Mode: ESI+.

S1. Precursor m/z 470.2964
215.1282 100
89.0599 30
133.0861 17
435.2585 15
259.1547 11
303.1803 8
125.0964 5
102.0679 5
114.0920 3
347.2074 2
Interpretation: C21H44NO10+; most likely C21H40O10 as [M+NH4]+. No structure assigned. Estimated probability 0.96. Retention 6.5 min.
Possible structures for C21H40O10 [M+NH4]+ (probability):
- 21% O=C(O)CCCCCCCC(=O)OCCOCCOCCOCCOCCOCCO (in silico)
- 79% other
Assigned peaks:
- 435.2585 = C21H39O9+
- 215.1282 = C11H19O4+
- 133.0861 = C6H13O3+
- 125.0964 = C8H13O+
- 89.0599 = C4H9O2+

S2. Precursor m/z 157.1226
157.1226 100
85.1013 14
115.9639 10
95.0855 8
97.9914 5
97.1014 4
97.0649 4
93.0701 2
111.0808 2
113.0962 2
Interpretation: Ion formula C9H17O2+; adduct and structure open. Estimated probability 1.00. Retention 7.9 min.
Assigned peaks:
- 157.1226 = C9H17O2+ precursor
- 113.0962 = C7H13O+
- 111.0808 = C7H11O+
- 97.1014 = C7H13+
- 97.0649 = C6H9O+
- 95.0855 = C7H11+
- 93.0701 = C7H9+
- 85.1013 = C6H13+

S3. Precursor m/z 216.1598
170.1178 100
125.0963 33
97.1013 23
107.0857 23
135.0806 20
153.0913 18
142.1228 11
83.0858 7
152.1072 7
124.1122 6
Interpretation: C11H22NO3+; most likely C11H21NO3 as [M+H]+. No structure assigned. Estimated probability 0.97. Retention 6.5 min.
Possible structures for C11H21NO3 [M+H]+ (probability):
- 24% ethyl 9-amino-9-oxononanoate, CCOC(=O)CCCCCCCC(N)=O
- 76% other
Assigned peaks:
- 170.1178 = C9H16NO2+
- 153.0913 = C9H13O2+
- 152.1072 = C9H14NO+
- 142.1228 = C8H16NO+
- 135.0806 = C9H11O+
- 125.0963 = C8H13O+
- 124.1122 = C8H14N+
- 107.0857 = C8H11+
- 97.1013 = C7H13+
- 83.0858 = C6H11+

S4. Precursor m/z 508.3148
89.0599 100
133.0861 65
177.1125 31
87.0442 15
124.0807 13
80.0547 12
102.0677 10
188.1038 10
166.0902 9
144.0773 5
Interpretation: C24H46NO10+; most likely C24H42O10 as [M+NH4]+. No structure assigned. Estimated probability 0.90. Retention 6.7 min.
Possible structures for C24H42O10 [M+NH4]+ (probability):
- 47% OCCOCCOCCOCCOCCOCCOCCOCCOCCOc1ccccc1
- 53% other
Assigned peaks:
- 177.1125 = C8H17O4+
- 133.0861 = C6H13O3+
- 89.0599 = C4H9O2+
- 87.0442 = C4H7O2+

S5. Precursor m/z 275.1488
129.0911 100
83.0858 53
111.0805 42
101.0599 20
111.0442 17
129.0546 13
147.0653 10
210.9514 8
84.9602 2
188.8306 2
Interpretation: C13H23O6+; most likely C13H22O6 as [M+H]+. No structure assigned. Estimated probability 0.95. Retention 6.5 min.
Assigned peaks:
- 147.0653 = C6H11O4+
- 129.0911 = C7H13O2+
- 129.0546 = C6H9O3+
- 111.0805 = C7H11O+
- 111.0442 = C6H7O2+
- 101.0599 = C5H9O2+
- 83.0858 = C6H11+

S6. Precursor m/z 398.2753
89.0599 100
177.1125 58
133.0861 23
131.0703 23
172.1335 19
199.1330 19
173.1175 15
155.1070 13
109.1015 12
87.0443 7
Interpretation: C18H40NO8+; most likely C18H36O8 as [M+NH4]+. No structure assigned. Estimated probability 0.94. Retention 6.5 min.
Assigned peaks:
- 199.1330 = C11H19O3+
- 177.1125 = C8H17O4+
- 173.1175 = C9H17O3+
- 172.1335 = C9H18NO2+
- 155.1070 = C9H15O2+
- 133.0861 = C6H13O3+
- 131.0703 = C6H11O3+
- 109.1015 = C8H13+
- 89.0599 = C4H9O2+
- 87.0443 = C4H7O2+

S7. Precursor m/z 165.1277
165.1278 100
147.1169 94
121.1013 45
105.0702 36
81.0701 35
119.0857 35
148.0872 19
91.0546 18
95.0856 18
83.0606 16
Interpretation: Ion formula C11H17O+; adduct and structure open. Likely class: Organooxygen compounds. Estimated probability 1.00. Retention 7.7 min.
Assigned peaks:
- 165.1278 = C11H17O+ precursor
- 147.1169 = C11H15+
- 121.1013 = C9H13+
- 119.0857 = C9H11+
- 105.0702 = C8H9+
- 95.0856 = C7H11+
- 91.0546 = C7H7+
- 81.0701 = C6H9+

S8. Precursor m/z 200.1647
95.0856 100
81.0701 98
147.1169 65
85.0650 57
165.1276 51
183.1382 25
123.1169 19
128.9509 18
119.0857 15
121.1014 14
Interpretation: Ion formula C11H22NO2+; adduct and structure open. Estimated probability 0.96. Retention 7.7 min.
Assigned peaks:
- 183.1382 = C11H19O2+
- 165.1276 = C11H17O+
- 147.1169 = C11H15+
- 123.1169 = C9H15+
- 121.1014 = C9H13+
- 119.0857 = C9H11+
- 95.0856 = C7H11+
- 85.0650 = C5H9O+
- 81.0701 = C6H9+

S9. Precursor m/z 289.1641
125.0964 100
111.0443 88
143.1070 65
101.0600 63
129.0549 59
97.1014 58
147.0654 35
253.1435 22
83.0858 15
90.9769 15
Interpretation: Ion formula C14H25O6+; adduct and structure open. Estimated probability 0.99. Retention 7.2 min.
Assigned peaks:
- 253.1435 = C14H21O4+
- 147.0654 = C6H11O4+
- 143.1070 = C8H15O2+
- 129.0549 = C6H9O3+
- 125.0964 = C8H13O+
- 111.0443 = C6H7O2+
- 101.0600 = C5H9O2+
- 97.1014 = C7H13+
- 83.0858 = C6H11+

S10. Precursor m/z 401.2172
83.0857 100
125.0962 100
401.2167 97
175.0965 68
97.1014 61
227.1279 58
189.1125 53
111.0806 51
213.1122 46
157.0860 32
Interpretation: Best ion formula, uncertain: C20H33O8+. Estimated probability 0.70. Retention 7.5 min.
Assigned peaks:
- 401.2167 = C20H33O8+ precursor
- 227.1279 = C12H19O4+
- 213.1122 = C11H17O4+
- 189.1125 = C9H17O4+
- 175.0965 = C8H15O4+
- 157.0860 = C8H13O3+
- 125.0962 = C8H13O+
- 111.0806 = C7H11O+
- 97.1014 = C7H13+
- 83.0857 = C6H11+

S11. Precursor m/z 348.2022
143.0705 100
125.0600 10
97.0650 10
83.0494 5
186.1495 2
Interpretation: Best ion formula, uncertain: C16H30NO7+. Estimated probability 0.83. Retention 6.6 min.
Assigned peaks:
- 143.0705 = C7H11O3+
- 125.0600 = C7H9O2+
- 97.0650 = C6H9O+
- 83.0494 = C5H7O+

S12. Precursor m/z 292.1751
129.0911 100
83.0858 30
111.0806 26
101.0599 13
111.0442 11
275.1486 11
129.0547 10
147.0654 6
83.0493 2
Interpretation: Ion formula C13H26NO6+; adduct and structure open. Estimated probability 0.99. Retention 6.4 min.
Assigned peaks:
- 275.1486 = C13H23O6+
- 147.0654 = C6H11O4+
- 129.0911 = C7H13O2+
- 129.0547 = C6H9O3+
- 111.0806 = C7H11O+
- 111.0442 = C6H7O2+
- 101.0599 = C5H9O2+
- 83.0858 = C6H11+

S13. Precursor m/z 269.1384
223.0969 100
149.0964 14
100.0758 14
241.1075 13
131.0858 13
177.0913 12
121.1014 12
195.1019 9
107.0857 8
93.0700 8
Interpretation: C14H21O5+; most likely C14H20O5 as [M+H]+. No structure assigned. Estimated probability 0.97. Retention 7.7 min.
Assigned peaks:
- 241.1075 = C12H17O5+
- 223.0969 = C12H15O4+
- 195.1019 = C11H15O3+
- 177.0913 = C11H13O2+
- 149.0964 = C10H13O+
- 131.0858 = C10H11+
- 121.1014 = C9H13+
- 107.0857 = C8H11+
- 93.0700 = C7H9+

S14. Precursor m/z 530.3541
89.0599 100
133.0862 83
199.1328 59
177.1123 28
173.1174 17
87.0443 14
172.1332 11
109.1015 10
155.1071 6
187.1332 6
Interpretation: C24H52NO11+; most likely C24H48O11 as [M+NH4]+. No structure assigned. Likely class: Organooxygen compounds. Estimated probability 0.96. Retention 6.8 min.
Assigned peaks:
- 199.1328 = C11H19O3+
- 187.1332 = C10H19O3+
- 177.1123 = C8H17O4+
- 173.1174 = C9H17O3+
- 172.1332 = C9H18NO2+
- 155.1071 = C9H15O2+
- 133.0862 = C6H13O3+
- 109.1015 = C8H13+
- 89.0599 = C4H9O2+
- 87.0443 = C4H7O2+

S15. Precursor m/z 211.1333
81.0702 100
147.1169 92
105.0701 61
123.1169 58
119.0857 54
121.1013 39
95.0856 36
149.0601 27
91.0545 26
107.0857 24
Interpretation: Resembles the [M+H]+ spectrum of FA 12:2;O2 (m/z 229.1434); the precursor differs by -H2O. (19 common, 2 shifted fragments) That gives C12H19O3+. The formula is firmer than the structure. Retention 7.7 min.
Assigned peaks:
- 147.1169 = C11H15+
- 123.1169 = C9H15+
- 121.1013 = C9H13+
- 119.0857 = C9H11+
- 107.0857 = C8H11+
- 105.0701 = C8H9+
- 95.0856 = C7H11+
- 91.0545 = C7H7+
- 81.0702 = C6H9+

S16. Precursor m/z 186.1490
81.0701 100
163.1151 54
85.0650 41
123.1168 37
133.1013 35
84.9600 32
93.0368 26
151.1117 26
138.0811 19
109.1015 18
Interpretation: Ion formula C10H20NO2+; adduct and structure open. Estimated probability 1.00. Retention 6.8 min.
Assigned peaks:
- 151.1117 = C10H15O+
- 133.1013 = C10H13+
- 123.1168 = C9H15+
- 109.1015 = C8H13+
- 85.0650 = C5H9O+
- 81.0701 = C6H9+

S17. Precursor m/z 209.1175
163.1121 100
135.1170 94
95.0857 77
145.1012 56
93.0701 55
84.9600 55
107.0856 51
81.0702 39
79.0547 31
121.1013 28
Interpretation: Ion formula C12H17O3+; adduct and structure open. Estimated probability 1.00. Retention 6.7 min.
Assigned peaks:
- 163.1121 = C11H15O+
- 145.1012 = C11H13+
- 135.1170 = C10H15+
- 121.1013 = C9H13+
- 107.0856 = C8H11+
- 95.0857 = C7H11+
- 93.0701 = C7H9+
- 81.0702 = C6H9+
- 79.0547 = C6H7+

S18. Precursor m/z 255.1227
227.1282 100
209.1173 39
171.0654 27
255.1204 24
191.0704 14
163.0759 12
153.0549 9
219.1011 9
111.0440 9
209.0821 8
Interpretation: Best ion formula, uncertain: C13H19O5+. Estimated probability 0.86. Retention 6.4 min.
Assigned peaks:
- 255.1204 = C13H19O5+ precursor
- 227.1282 = C12H19O4+
- 219.1011 = C13H15O3+
- 209.1173 = C12H17O3+
- 209.0821 = C11H13O4+
- 191.0704 = C11H11O3+
- 171.0654 = C8H11O4+
- 163.0759 = C10H11O2+
- 153.0549 = C8H9O3+
- 111.0440 = C6H7O2+

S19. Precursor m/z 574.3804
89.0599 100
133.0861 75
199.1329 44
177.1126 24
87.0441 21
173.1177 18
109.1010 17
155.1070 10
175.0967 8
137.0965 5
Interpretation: C26H56NO12+; most likely C26H52O12 as [M+NH4]+. No structure assigned. Estimated probability 0.98. Retention 6.9 min.
Assigned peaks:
- 199.1329 = C11H19O3+
- 177.1126 = C8H17O4+
- 175.0967 = C8H15O4+
- 173.1177 = C9H17O3+
- 155.1070 = C9H15O2+
- 137.0965 = C9H13O+
- 133.0861 = C6H13O3+
- 109.1010 = C8H13+
- 89.0599 = C4H9O2+
- 87.0441 = C4H7O2+

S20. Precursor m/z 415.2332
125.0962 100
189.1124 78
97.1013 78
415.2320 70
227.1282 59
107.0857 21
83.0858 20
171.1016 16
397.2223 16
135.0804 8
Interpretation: Ion formula C21H35O8+; adduct and structure open. Estimated probability 0.94. Retention 7.9 min.
Assigned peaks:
- 415.2320 = C21H35O8+ precursor
- 397.2223 = C21H33O7+
- 227.1282 = C12H19O4+
- 189.1124 = C9H17O4+
- 171.1016 = C9H15O3+
- 135.0804 = C9H11O+
- 125.0962 = C8H13O+
- 107.0857 = C8H11+
- 97.1013 = C7H13+
- 83.0858 = C6H11+

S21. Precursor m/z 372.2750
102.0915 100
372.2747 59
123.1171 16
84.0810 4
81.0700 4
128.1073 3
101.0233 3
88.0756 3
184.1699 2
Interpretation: Best ion formula, uncertain: C20H38NO5+. Estimated probability 0.65. Retention 6.6 min.
Assigned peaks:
- 372.2747 = C20H38NO5+ precursor
- 123.1171 = C9H15+
- 102.0915 = C5H12NO+

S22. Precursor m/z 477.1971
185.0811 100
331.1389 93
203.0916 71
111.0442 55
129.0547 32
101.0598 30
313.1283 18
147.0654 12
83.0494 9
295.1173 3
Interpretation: Ion formula C21H33O12+; adduct and structure open. Estimated probability 0.99. Retention 6.4 min.
Assigned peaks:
- 331.1389 = C15H23O8+
- 313.1283 = C15H21O7+
- 203.0916 = C9H15O5+
- 185.0811 = C9H13O4+
- 147.0654 = C6H11O4+
- 129.0547 = C6H9O3+
- 111.0442 = C6H7O2+
- 101.0598 = C5H9O2+
- 83.0494 = C5H7O+

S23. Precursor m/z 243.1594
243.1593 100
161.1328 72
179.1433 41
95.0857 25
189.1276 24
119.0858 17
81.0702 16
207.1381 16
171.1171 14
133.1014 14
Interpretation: Ion formula C13H23O4+; adduct and structure open. Likely class: Fatty Acyls. Estimated probability 1.00. Retention 7.8 min.
Assigned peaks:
- 243.1593 = C13H23O4+ precursor
- 207.1381 = C13H19O2+
- 189.1276 = C13H17O+
- 179.1433 = C12H19O+
- 171.1171 = C13H15+
- 161.1328 = C12H17+
- 133.1014 = C10H13+
- 119.0858 = C9H11+
- 95.0857 = C7H11+
- 81.0702 = C6H9+

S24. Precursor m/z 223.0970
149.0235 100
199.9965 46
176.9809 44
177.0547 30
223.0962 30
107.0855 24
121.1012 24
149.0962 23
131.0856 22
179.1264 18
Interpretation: Ion formula C12H15O4+; adduct and structure open. May be an in-source fragment. Estimated probability 1.00. Retention 7.7 min.
Assigned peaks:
- 223.0962 = C12H15O4+ precursor
- 177.0547 = C10H9O3+
- 149.0962 = C10H13O+
- 149.0235 = C8H5O3+
- 131.0856 = C10H11+
- 121.1012 = C9H13+
- 107.0855 = C8H11+

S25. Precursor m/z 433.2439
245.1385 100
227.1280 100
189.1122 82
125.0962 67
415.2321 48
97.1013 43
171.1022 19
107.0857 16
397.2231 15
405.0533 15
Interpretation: Best ion formula, uncertain: C21H37O9+. Retention 7.9 min.
Assigned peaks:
- 415.2321 = C21H35O8+
- 397.2231 = C21H33O7+
- 245.1385 = C12H21O5+
- 227.1280 = C12H19O4+
- 189.1122 = C9H17O4+
- 171.1022 = C9H15O3+
- 125.0962 = C8H13O+
- 107.0857 = C8H11+
- 97.1013 = C7H13+

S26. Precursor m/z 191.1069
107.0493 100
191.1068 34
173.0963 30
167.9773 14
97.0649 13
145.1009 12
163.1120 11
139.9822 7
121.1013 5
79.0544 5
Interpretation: Ion formula C12H15O2+; adduct and structure open. Estimated probability 1.00. Retention 7.8 min.
Assigned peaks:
- 191.1068 = C12H15O2+ precursor
- 173.0963 = C12H13O+
- 163.1120 = C11H15O+
- 145.1009 = C11H13+
- 121.1013 = C9H13+
- 107.0493 = C7H7O+
- 97.0649 = C6H9O+
- 79.0544 = C6H7+

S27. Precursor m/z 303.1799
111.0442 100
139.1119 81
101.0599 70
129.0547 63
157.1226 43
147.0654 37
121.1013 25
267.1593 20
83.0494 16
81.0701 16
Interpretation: Ion formula C15H27O6+; adduct and structure open. Estimated probability 1.00. Retention 7.9 min.
Assigned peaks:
- 267.1593 = C15H23O4+
- 157.1226 = C9H17O2+
- 147.0654 = C6H11O4+
- 139.1119 = C9H15O+
- 129.0547 = C6H9O3+
- 121.1013 = C9H13+
- 111.0442 = C6H7O2+
- 101.0599 = C5H9O2+
- 83.0494 = C5H7O+
- 81.0701 = C6H9+

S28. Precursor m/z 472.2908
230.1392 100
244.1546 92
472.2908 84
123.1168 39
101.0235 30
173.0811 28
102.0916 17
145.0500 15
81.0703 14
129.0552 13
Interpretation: Best ion formula, uncertain: C24H42NO8+. Estimated probability 0.87. Retention 6.9 min.
Assigned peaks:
- 472.2908 = C24H42NO8+ precursor
- 244.1546 = C12H22NO4+
- 230.1392 = C11H20NO4+
- 173.0811 = C8H13O4+
- 145.0500 = C6H9O4+
- 129.0552 = C6H9O3+
- 123.1168 = C9H15+
- 102.0916 = C5H12NO+
- 101.0235 = C4H5O3+
- 81.0703 = C6H9+

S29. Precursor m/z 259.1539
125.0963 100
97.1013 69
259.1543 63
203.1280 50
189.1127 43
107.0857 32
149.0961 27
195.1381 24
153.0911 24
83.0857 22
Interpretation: Ion formula C13H23O5+; adduct and structure open. Estimated probability 1.00. Retention 6.5 min.
Assigned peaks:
- 259.1543 = C13H23O5+ precursor
- 203.1280 = C10H19O4+
- 195.1381 = C12H19O2+
- 189.1127 = C9H17O4+
- 153.0911 = C9H13O2+
- 149.0961 = C10H13O+
- 125.0963 = C8H13O+
- 107.0857 = C8H11+
- 97.1013 = C7H13+
- 83.0857 = C6H11+

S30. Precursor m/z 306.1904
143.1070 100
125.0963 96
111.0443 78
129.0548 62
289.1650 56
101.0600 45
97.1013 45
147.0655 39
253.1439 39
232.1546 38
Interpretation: Ion formula C14H28NO6+; adduct and structure open. Estimated probability 1.00. Retention 7.2 min.
Assigned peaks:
- 289.1650 = C14H25O6+
- 253.1439 = C14H21O4+
- 232.1546 = C11H22NO4+
- 147.0655 = C6H11O4+
- 143.1070 = C8H15O2+
- 129.0548 = C6H9O3+
- 125.0963 = C8H13O+
- 111.0443 = C6H7O2+
- 101.0600 = C5H9O2+
- 97.1013 = C7H13+

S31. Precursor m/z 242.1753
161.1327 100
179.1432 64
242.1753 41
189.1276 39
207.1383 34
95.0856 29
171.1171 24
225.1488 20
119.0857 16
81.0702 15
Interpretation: Ion formula C13H24NO3+; adduct and structure open. Estimated probability 0.99. Retention 6.5 min.
Assigned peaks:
- 242.1753 = C13H24NO3+ precursor
- 225.1488 = C13H21O3+
- 207.1383 = C13H19O2+
- 189.1276 = C13H17O+
- 179.1432 = C12H19O+
- 171.1171 = C13H15+
- 161.1327 = C12H17+
- 119.0857 = C9H11+
- 95.0856 = C7H11+
- 81.0702 = C6H9+

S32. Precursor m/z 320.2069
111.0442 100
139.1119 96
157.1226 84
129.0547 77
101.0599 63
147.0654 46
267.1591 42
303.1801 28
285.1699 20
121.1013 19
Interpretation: Ion formula C15H30NO6+; adduct and structure open. Estimated probability 1.00. Retention 7.9 min.
Assigned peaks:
- 303.1801 = C15H27O6+
- 285.1699 = C15H25O5+
- 267.1591 = C15H23O4+
- 157.1226 = C9H17O2+
- 147.0654 = C6H11O4+
- 139.1119 = C9H15O+
- 129.0547 = C6H9O3+
- 121.1013 = C9H13+
- 111.0442 = C6H7O2+
- 101.0599 = C5H9O2+

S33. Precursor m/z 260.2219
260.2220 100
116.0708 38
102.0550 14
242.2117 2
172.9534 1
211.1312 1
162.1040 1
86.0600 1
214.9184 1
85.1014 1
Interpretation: C14H30NO3+; most likely C14H29NO3 as [M+H]+. No structure assigned. Estimated probability 0.89. Retention 7.6 min.
Assigned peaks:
- 260.2220 = C14H30NO3+ precursor
- 242.2117 = C14H28NO2+
- 116.0708 = C5H10NO2+
- 102.0550 = C4H8NO2+

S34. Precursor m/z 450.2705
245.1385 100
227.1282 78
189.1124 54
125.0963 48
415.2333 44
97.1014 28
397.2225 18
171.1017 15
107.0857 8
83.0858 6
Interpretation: Best ion formula, uncertain: C21H40NO9+. Retention 7.9 min.
Assigned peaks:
- 415.2333 = C21H35O8+
- 397.2225 = C21H33O7+
- 245.1385 = C12H21O5+
- 227.1282 = C12H19O4+
- 189.1124 = C9H17O4+
- 171.1017 = C9H15O3+
- 125.0963 = C8H13O+
- 107.0857 = C8H11+
- 97.1014 = C7H13+
- 83.0858 = C6H11+

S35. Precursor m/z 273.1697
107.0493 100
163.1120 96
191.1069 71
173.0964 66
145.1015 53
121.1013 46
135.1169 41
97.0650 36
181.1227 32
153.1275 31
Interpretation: C14H25O5+; most likely C14H24O5 as [M+H]+. No structure assigned. Estimated probability 0.99. Retention 7.8 min.
Possible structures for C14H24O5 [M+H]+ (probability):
- 18% dimethyl (E)-4-hydroxydodec-2-enedioate, COC(=O)C=CC(O)CCCCCCCC(=O)OC
- 82% other
Assigned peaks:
- 191.1069 = C12H15O2+
- 181.1227 = C11H17O2+
- 173.0964 = C12H13O+
- 163.1120 = C11H15O+
- 153.1275 = C10H17O+
- 145.1015 = C11H13+
- 135.1169 = C10H15+
- 121.1013 = C9H13+
- 107.0493 = C7H7O+
- 97.0650 = C6H9O+

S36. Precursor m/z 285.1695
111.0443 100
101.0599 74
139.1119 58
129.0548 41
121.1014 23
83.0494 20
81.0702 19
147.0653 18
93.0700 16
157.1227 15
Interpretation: Ion formula C15H25O5+; adduct and structure open. Estimated probability 0.99. Possibly an in-source product of S32. Retention 7.9 min.
Assigned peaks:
- 157.1227 = C9H17O2+
- 147.0653 = C6H11O4+
- 139.1119 = C9H15O+
- 129.0548 = C6H9O3+
- 121.1014 = C9H13+
- 111.0443 = C6H7O2+
- 101.0599 = C5H9O2+
- 93.0700 = C7H9+
- 83.0494 = C5H7O+
- 81.0702 = C6H9+

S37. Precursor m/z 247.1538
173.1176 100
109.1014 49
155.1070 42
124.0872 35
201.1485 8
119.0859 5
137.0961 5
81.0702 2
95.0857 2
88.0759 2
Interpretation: C12H23O5+; most likely C12H22O5 as [M+H]+. No structure assigned. Estimated probability 0.92. Retention 7.2 min.
Assigned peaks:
- 201.1485 = C11H21O3+
- 173.1176 = C9H17O3+
- 155.1070 = C9H15O2+
- 137.0961 = C9H13O+
- 119.0859 = C9H11+
- 109.1014 = C8H13+

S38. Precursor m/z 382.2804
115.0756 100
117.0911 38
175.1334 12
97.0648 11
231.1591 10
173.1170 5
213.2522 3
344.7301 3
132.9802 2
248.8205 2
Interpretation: C18H40NO7+; most likely C18H36O7 as [M+NH4]+. No structure assigned. Estimated probability 0.98. Retention 6.4 min.
Possible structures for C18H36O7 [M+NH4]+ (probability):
- 7% CC(O)COC(C)COC(C)COC(C)COC(C)COCC1CO1 (in silico)
- 4% CC(O)COC(C)COCC(C)OCC(C)OCC1COC(C)(C)O1
- 3% CC(=O)COCC(C)OCC(C)OCC(C)OCC(C)OCC(C)O (in silico)
- 86% other
Assigned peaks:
- 175.1334 = C9H19O3+
- 173.1170 = C9H17O3+
- 117.0911 = C6H13O2+
- 115.0756 = C6H11O2+
- 97.0648 = C6H9O+

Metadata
MS platform: Q-Exactive
Method: Q-Exactive LC-MS/MS
Run type: blank
Title: DOM Scripps Pier - 02162016
MassIVE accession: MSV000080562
